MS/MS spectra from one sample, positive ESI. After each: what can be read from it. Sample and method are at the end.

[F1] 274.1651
    130.0500 <999> = C5H8NO3+
    148.0606 <959> = C5H10NO4+ (piece *NC(CCC(=O)O)C(=O)O)
    84.0446 <410> = C4H6NO+
    102.0551 <322> = C4H8NO2+
    57.0704 <301> = C4H9+ (piece *CCCC)
    127.1119 <144> = C8H15O+ (piece *C(=O)CCCCCCC)
    109.1013 <35> = C8H13+
    274.1653 <26> = C13H24NO5+ (precursor)
What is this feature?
[M+H]+ of Glu-C8:0 (C13H23NO5); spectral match. CCCCCCCC(=O)NC(CCC(=O)O)C(=O)O. Retention time: 4.0 min.

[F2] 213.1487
    99.0806 <999> = C6H11O+
    71.0859 <772> = C5H11+
    149.1326 <394> = C11H17+ (loss of CH2O2 + H2O)
    167.1432 <365> = C11H19O+ (loss of CH2O2)
    195.1382 <293> = C12H19O2+ (loss of H2O)
    213.1483 <237> = C12H21O3+ (precursor)
    79.0545 <230> = C6H7+
    70.0655 <145>
    93.0700 <142> = C7H9+
    107.0858 <108> = C8H11+
    81.0701 <103> = C6H9+
    97.0650 <81> = C6H9O+
    69.0703 <61> = C5H9+
    121.1014 <59> = C9H13+ (loss of C3H8O3)
    67.0546 <57> = C5H7+
    177.1277 <48> = C12H17O+ (loss of 2 H2O)
    95.0855 <37>
    135.1168 <36>
    153.1278 <33>
    116.0705 <32>
    159.1167 <29>
    125.0598 <28>
    88.0758 <25>
    171.1378 <22>
What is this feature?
Level 4: C12H21O3+. Retention time: 4.0 min.

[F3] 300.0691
    257.0634 <999> = C15H13O2S+ (loss of HNCO)
    242.0399 <737> = C14H10O2S+•
    300.0692 <708> = C16H14NO3S+ (precursor)
    252.0657 <569> = C15H10NO3+ (loss of CH4S)
    208.0759 <274> = C14H10NO+ (loss of C2H4O2S)
    243.0478 <242> = C14H11O2S+ (loss of C2H3NO)
    253.0736 <212> = C15H11NO3+•
    271.0425 <173> = C15H11O3S+ (loss of CH3N)
    209.0598 <132> = C14H9O2+ (loss of C2H5NOS)
    285.0457 <131> = C15H11NO3S+•
    284.0377 <72> = C15H10NO3S+ (loss of CH4)
    225.0785 <61>
    224.0702 <57> = C14H10NO2+ (loss of C2H4OS)
    181.0651 <47> = C13H9O+
    197.0598 <36>
    272.0742 <31>
    283.0425 <30>
    256.0191 <28>
    210.0680 <27>
Best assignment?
Composition C16H14NO3S+; not identified further. Confidence 0.99. Retention time: 4.1 min.

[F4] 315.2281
    126.0915 <999> = C7H12NO+
    84.0810 <330> = C5H10N+
    189.1236 <287> = C8H17N2O3+
    203.0817 <110>
    143.1181 <65> = C7H15N2O+
    57.0705 <41> = C4H9+
    297.2178 <29>
    157.0766 <22>
Which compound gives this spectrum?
Likely formula C16H30N2O4 ([M+H]+, ion C16H31N2O4+). Confidence 0.99. Retention time: 4.1 min.
Possible structures for C16H30N2O4 [M+H]+ (probability): CCCCCCCC(=O)NC(CCCCNC(C)=O)C(=O)O (in silico): 0.20; CCCCCCCC(=O)NCCCCC(NC(C)=O)C(=O)O (in silico): 0.04; something else: 0.76

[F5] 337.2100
    337.2101 <999> = C16H30N2NaO4+ (precursor)
    165.1000 <320> = C7H14N2NaO+
    166.0842 <294> = C7H13NNaO2+
    211.1054 <230> = C8H16N2NaO3+
    301.0490 <45>
    319.0541 <25>
    150.0891 <20> = C7H13NNaO+
    291.1333 <19>
    224.1262 <10>
    319.1994 <9>
    70.0656 <8>
    273.2575 <8>
    251.0096 <8>
    266.1197 <8>
    78.0202 <7>
    108.0615 <7>
    75.0058 <7>
Annotation?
Likely formula C16H30N2O4 ([M+Na]+, ion C16H30N2NaO4+). Confidence 0.99. Retention time: 4.1 min.
Possible structures for C16H30N2O4 [M+Na]+ (probability): CCCCCCCC(=O)NC(CCCCNC(C)=O)C(=O)O (in silico): 0.21; something else: 0.79

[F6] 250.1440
    86.0966 <999> = C5H12N+
    91.0543 <377> = C7H7+
    132.1020 <321> = C6H14NO2+
    204.1385 <223> = C13H18NO+ (loss of CH2O2)
    69.0702 <25>
Which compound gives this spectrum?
Composition C14H20NO3+; not identified further. Confidence 1.00. Retention time: 4.1 min.

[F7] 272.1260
    272.1261 <999> = C14H19NNaO3+ (precursor)
    159.0420 <223> = C8H8NaO2+
    100.0759 <108> = C5H10NO+
    226.0500 <102>
    130.0865 <67> = C6H12NO2+
    84.0810 <43> = C5H10N+
    146.0814 <38> = C6H12NO3+
    198.0550 <31>
    244.0613 <31>
    128.0705 <26> = C6H10NO2+
    254.0819 <25>
    57.0704 <16> = C4H9+
    108.0789 <15> = C5H11NNa+
    188.0822 <13>
    105.0340 <12> = C7H5O+
    269.8637 <12>
    65.0799 <9>
What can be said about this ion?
Likely formula C14H19NO3 ([M+Na]+, ion C14H19NNaO3+). Another ion of the same compound would help confirm this. Confidence 0.93. Retention time: 4.1 min.

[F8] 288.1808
    144.0657 <999> = C6H10NO3+
    162.0763 <526> = C6H12NO4+
    116.0707 <314> = C5H10NO2+
    98.0602 <299> = C5H8NO+
    57.0704 <146> = C4H9+
    130.0500 <139> = C5H8NO3+
    131.0537 <92>
    127.1117 <67> = C8H15O+
    129.0658 <43>
    147.0766 <42>
    130.0697 <33>
    84.0446 <28>
    148.0803 <27>
    242.1753 <25>
    83.0606 <20>
Which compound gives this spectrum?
Likely formula C14H25NO5 ([M+H]+, ion C14H26NO5+). Confidence 0.96. Retention time: 4.1 min.

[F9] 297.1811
    130.0500 <999> = C5H8NO3+
    151.1119 <263> = C10H15O+
    84.0446 <258> = C4H6NO+
    129.0659 <230> = C5H9N2O2+
    147.0765 <209> = C5H11N2O3+
    168.1385 <138> = C10H18NO+
    67.0546 <123> = C5H7+
    81.0701 <103> = C6H9+
    101.0711 <97> = C4H9N2O+
    133.1013 <92> = C10H13+
    83.0606 <80> = C4H7N2+
    280.1546 <55> = C15H22NO4+ (loss of NH3)
    297.1812 <47> = C15H25N2O4+ (precursor)
    123.1169 <42> = C9H15+
    95.0492 <38>
    93.0700 <31>
    109.1012 <26>
    252.1598 <24>
What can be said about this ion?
Likely formula C15H24N2O4 ([M+H]+, ion C15H25N2O4+). Class: Carboxylic acids and derivatives. Confidence 0.74. Retention time: 4.1 min.

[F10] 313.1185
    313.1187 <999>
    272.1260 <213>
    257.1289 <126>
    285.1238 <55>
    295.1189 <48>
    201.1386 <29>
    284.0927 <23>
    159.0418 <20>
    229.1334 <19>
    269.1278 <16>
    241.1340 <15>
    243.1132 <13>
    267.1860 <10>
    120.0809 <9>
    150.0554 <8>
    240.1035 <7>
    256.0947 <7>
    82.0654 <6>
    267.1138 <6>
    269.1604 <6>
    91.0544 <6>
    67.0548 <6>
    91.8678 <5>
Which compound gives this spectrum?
Unassigned. Retention time: 4.1 min.

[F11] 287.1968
    130.0500 <999> = C5H8NO3+
    129.0660 <351> = C5H9N2O2+
    147.0766 <324> = C5H11N2O3+
    84.0446 <219> = C4H6NO+
    83.0606 <144> = C4H7N2+
    158.1541 <128> = C9H20NO+
    71.0859 <76> = C5H11+
    101.0710 <74> = C4H9N2O+
    141.1275 <71> = C9H17O+
    57.0704 <66> = C4H9+
    81.0701 <33>
    102.0550 <28>
Identity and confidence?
Likely formula C14H26N2O4 ([M+H]+, ion C14H27N2O4+). Class: Carboxylic acids and derivatives. Confidence 1.00. Retention time: 4.1 min.

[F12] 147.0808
    147.0805 <999> = C10H11O+ (precursor)
    91.0543 <464> = C7H7+ (loss of C3H4O)
    129.0699 <248> = C10H9+ (loss of H2O)
    84.0446 <98>
    130.0500 <82>
    119.0856 <30> = C9H11+ (loss of CO)
    117.0699 <22> = C9H9+ (loss of CH2O)
    105.0699 <21> = C8H9+ (loss of C2H2O)
    124.0150 <10>
Identity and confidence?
Composition C10H11O+; not identified further. Confidence 1.00. Retention time: 4.2 min.
Possible structures (probability): 4-phenylbutyric acid, O=C(O)CCCc1ccccc1 as [M+H-H2O]+: 0.27; 1-Tetralone, O=C1CCCc2ccccc21 as [M+H]+: 0.13; something else: 0.60

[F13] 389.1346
    266.0815 <999> = C16H12NO3+
    284.0921 <797> = C16H14NO4+
    240.1022 <578> = C15H14NO2+
    283.1080 <484> = C16H15N2O3+
    128.0707 <313> = C6H10NO2+
    240.0659 <289> = C14H10NO3+
    311.1036 <244> = C17H15N2O4+ (loss of C2H6O3)
    345.1454 <185> = C18H21N2O5+ (loss of CO2)
    353.1136 <148> = C19H17N2O5+ (loss of 2 H2O)
    329.1130 <131> = C17H17N2O5+ (loss of C2H4O2)
    327.1360 <128>
    325.1182 <121> = C18H17N2O4+ (loss of CH2O2 + H2O)
    82.0653 <103> = C5H8N+
    84.0811 <101> = C5H10N+
    221.0489 <83>
    303.1334 <82> = C16H19N2O4+ (loss of C3H2O3)
    265.0975 <80> = C16H13N2O2+
    120.0808 <74> = C8H10N+
    307.1089 <58> = C18H15N2O3+ (loss of CH6O4)
    268.0961 <49>
    116.0706 <44> = C5H10NO2+
    371.1232 <42> = C19H19N2O6+ (loss of H2O)
    267.1143 <37>
    70.0656 <37>
    294.0761 <37>
    228.0660 <34>
    283.1367 <34>
    239.0593 <32>
    202.0505 <32>
    250.0864 <29>
    309.1252 <28>
    230.0455 <27>
    186.0547 <26>
    291.1123 <24>
    126.0917 <24>
    327.0392 <22>
Annotation?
Best ion formula, uncertain: C19H21N2O7+. Confidence 0.85. Retention time: 4.2 min.

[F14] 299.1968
    130.0500 <999> = C5H8NO3+
    129.0660 <371> = C5H9N2O2+
    147.0765 <323> = C5H11N2O3+
    84.0446 <247> = C4H6NO+
    83.0606 <150> = C4H7N2+
    135.1169 <140> = C10H15+
    101.0711 <86> = C4H9N2O+
    170.1541 <55> = C10H20NO+
    93.0700 <54> = C7H9+
    67.0546 <51> = C5H7+
    107.0856 <46> = C8H11+
    153.1275 <40> = C10H17O+
    79.0545 <31>
    69.0703 <31>
    102.0550 <24>
Best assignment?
Composition C15H27N2O4+; not identified further. Confidence 1.00. Retention time: 4.2 min.

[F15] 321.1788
    321.1789 <999> = C15H26N2NaO4+ (precursor)
    169.0586 <137> = C5H10N2NaO3+
    151.0480 <110> = C5H8N2NaO2+
    152.0321 <105> = C5H7NNaO3+
    304.1522 <82> = C15H23NNaO4+ (loss of NH3)
    123.0528 <25> = C4H8N2NaO+
    124.0370 <11> = C4H7NNaO2+
    276.1572 <10> = C14H23NNaO3+ (loss of CH3NO)
    303.1675 <6> = C15H24N2NaO3+ (loss of H2O)
Best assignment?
Likely formula C15H26N2O4 ([M+Na]+, ion C15H26N2NaO4+). Confidence 0.99. Retention time: 4.2 min.

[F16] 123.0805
    81.0702 <999> = C6H9+ (loss of C2H2O)
    123.0806 <977> = C8H11O+ (precursor)
    95.0857 <522> = C7H11+ (loss of CO)
    79.0182 <319> = C5H3O+ (loss of C3H8)
    67.0547 <300> = C5H7+ (loss of C3H4O)
    88.0233 <256>
    95.0493 <146> = C6H7O+ (loss of C2H4)
    79.0545 <142> = C6H7+ (loss of C2H4O)
    56.9653 <110>
    100.0244 <101>
    93.0700 <79> = C7H9+ (loss of CH2O)
    55.0548 <54> = C4H7+ (loss of C4H4O)
    118.0352 <53>
    105.0700 <51> = C8H9+ (loss of H2O)
    81.0337 <37>
    70.0130 <31>
    55.0184 <23>
Identity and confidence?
Composition C8H11O+; not identified further. May be an in-source fragment. Confidence 1.00. Retention time: 4.2 min.

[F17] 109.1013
    67.0546 <999> = C5H7+ (loss of C3H6)
    109.1013 <892> = C8H13+ (precursor)
    81.0701 <254> = C6H9+ (loss of C2H4)
    55.0548 <75> = C4H7+ (loss of C4H6)
    79.0545 <40>
    107.0856 <34>
    69.0703 <30>
Which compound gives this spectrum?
Composition C8H13+; not identified further. May be an in-source fragment. Confidence 1.00. Retention time: 4.2 min.

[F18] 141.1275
    141.1275 <999> = C9H17O+ (precursor)
    71.0859 <897> = C5H11+ (loss of C4H6O)
    71.0495 <582> = C4H7O+ (loss of C5H10)
    99.0805 <527> = C6H11O+ (loss of C3H6)
    81.0701 <216> = C6H9+ (loss of C3H8O)
    67.0546 <70> = C5H7+ (loss of C4H10O)
    95.0856 <46> = C7H11+ (loss of C2H6O)
    85.0650 <30>
    55.0548 <28>
    57.0704 <23>
    123.1168 <22>
Best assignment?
Composition C9H17O+; not identified further. May be an in-source fragment. Confidence 1.00. Retention time: 4.2 min.

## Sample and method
Species named by the depositors: Bacteria
MS platform: Q Exactive
Study design: Cheese-associated bacterial cultures were grown under different levels of iron limitation, with and without added iron, and extracted with methanol to look for siderophores. Cultures of two isolates and a CCA medium series are compared across dilution levels of the medium.
Strain: JB182
Project: Cheese culture extracts 20190516
